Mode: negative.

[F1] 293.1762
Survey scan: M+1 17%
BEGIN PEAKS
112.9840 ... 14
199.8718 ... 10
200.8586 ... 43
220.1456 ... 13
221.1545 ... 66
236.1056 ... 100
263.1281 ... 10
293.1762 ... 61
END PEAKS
Composition C17H25O4-; not identified further. Confidence 0.99. Observed at 0.3 min. Energy setting: 21.5.
Peak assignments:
- m/z 221.1545 C14H21O2- (C3H4O2 lost)
- m/z 236.1056 C13H16O4-•
- m/z 263.1281 C15H19O4- (C2H6 lost)
- m/z 293.1762 C17H25O4- (precursor)

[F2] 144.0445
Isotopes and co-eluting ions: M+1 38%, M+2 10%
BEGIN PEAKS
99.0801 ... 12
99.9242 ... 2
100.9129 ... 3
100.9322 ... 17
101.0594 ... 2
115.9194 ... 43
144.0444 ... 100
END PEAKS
Unassigned. Observed at 1.0 min. Energy setting: 21.5.

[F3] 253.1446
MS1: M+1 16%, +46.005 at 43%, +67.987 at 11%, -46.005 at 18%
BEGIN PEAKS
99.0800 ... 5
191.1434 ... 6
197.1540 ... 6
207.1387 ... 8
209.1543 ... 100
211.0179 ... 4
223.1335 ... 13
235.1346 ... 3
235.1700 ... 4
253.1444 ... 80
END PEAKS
Composition C14H21O4-; not identified further. Confidence 1.00. Observed at 1.1 min. Energy setting: 21.5.
Peak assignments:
- m/z 191.1434 C13H19O- (CH2O3 lost)
- m/z 197.1540 C12H21O2- (C2O2 lost)
- m/z 207.1387 C13H19O2- (CH2O2 lost)
- m/z 209.1543 C13H21O2- (CO2 lost)
- m/z 223.1335 C13H19O3- (CH2O lost)
- m/z 253.1444 C14H21O4- (precursor)

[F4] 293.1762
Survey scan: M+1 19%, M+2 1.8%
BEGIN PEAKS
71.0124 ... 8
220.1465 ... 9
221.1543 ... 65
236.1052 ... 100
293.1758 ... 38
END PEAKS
Composition C17H25O4-; not identified further. Confidence 1.00. Observed at 1.3 min. Energy setting: 21.5.
Peak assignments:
- m/z 221.1543 C14H21O2- (C3H4O2 lost)
- m/z 236.1052 C13H16O4-•
- m/z 293.1758 C17H25O4- (precursor)

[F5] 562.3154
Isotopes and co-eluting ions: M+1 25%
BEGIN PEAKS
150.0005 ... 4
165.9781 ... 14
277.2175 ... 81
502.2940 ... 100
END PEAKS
[M+HCOO]- of LPC 18:3, C26H48NO7P (rule-based lipid annotation). Observed at 1.7 min. Energy setting: 21.5.
Peak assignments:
- m/z 277.2175 C18H29O2-
- m/z 502.2940 C25H45NO7P- (C2H4O2 lost)

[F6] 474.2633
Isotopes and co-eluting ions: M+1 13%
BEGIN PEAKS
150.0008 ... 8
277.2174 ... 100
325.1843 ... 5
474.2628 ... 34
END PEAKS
Lipid: LPE 18:3 (C23H42NO7P, [M-H]-). Double-bond position and branching are not determined. Observed at 1.8 min. Energy setting: 21.5.
Peak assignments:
- m/z 277.2174 C18H29O2- (C5H12NO5P lost)
- m/z 474.2628 C23H41NO7P- (precursor)

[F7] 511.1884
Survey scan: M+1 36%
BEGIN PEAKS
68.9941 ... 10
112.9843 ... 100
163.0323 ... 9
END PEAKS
Not annotated. Observed at 1.9 min. Energy setting: 21.5.

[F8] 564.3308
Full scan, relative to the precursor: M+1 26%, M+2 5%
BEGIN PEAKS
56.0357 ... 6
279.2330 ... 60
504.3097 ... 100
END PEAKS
Lipid: LPC 18:2 (C26H50NO7P, [M+HCOO]-). Double-bond position and branching are not determined. Observed at 2.2 min. Energy setting: 21.5.
Peak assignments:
- m/z 279.2330 C18H31O2-
- m/z 504.3097 C25H47NO7P- (C2H4O2 lost)

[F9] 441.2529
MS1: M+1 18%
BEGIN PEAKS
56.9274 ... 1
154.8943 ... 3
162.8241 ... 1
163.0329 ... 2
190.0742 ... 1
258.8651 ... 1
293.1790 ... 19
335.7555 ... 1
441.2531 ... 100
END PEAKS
No annotation. Observed at 2.3 min. Energy setting: 21.5.

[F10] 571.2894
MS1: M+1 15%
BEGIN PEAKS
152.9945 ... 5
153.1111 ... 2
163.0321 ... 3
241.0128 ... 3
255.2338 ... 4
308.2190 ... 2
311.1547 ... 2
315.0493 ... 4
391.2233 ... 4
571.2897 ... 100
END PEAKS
LPI 16:0, C25H49O12P, [M-H]-; lysophosphatidylinositol by its class-specific fragments. Observed at 2.4 min. Energy setting: 21.5.
Peak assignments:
- m/z 241.0128 C6H10O8P-
- m/z 255.2338 C16H31O2-
- m/z 315.0493 C9H16O10P-
- m/z 571.2897 C25H48O12P- (precursor)

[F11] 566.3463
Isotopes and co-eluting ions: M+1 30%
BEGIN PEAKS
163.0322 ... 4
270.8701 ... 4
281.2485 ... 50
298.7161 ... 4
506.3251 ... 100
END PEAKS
Level 3: LPC 18:1 | C26H52NO7P | [M+HCOO]-. Observed at 3.0 min. Energy setting: 21.5.
Peak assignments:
- m/z 281.2485 C18H33O2-
- m/z 506.3251 C25H49NO7P- (C2H4O2 lost)

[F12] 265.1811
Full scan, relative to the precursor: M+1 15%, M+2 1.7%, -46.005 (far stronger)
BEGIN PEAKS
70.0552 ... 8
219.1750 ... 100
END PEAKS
Composition C16H25O3-; not identified further. Confidence 0.99. Observed at 3.6 min. Energy setting: 21.5.
Peak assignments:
- m/z 219.1750 C15H23O- (CH2O2 lost)

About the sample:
Organism: Solanum lycopersicum
MS platform: Thermo Q Exactive Plus Orbitrap
Preparation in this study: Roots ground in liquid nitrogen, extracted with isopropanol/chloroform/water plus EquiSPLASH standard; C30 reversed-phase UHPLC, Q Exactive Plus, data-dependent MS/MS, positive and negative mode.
This injection: strain: Moneymaker; material: roots; extract: isopropanol/chloroform/methanol lipid extraction; treatment: control (no waterlogging); method: C30 reversed phase, negative mode
Study: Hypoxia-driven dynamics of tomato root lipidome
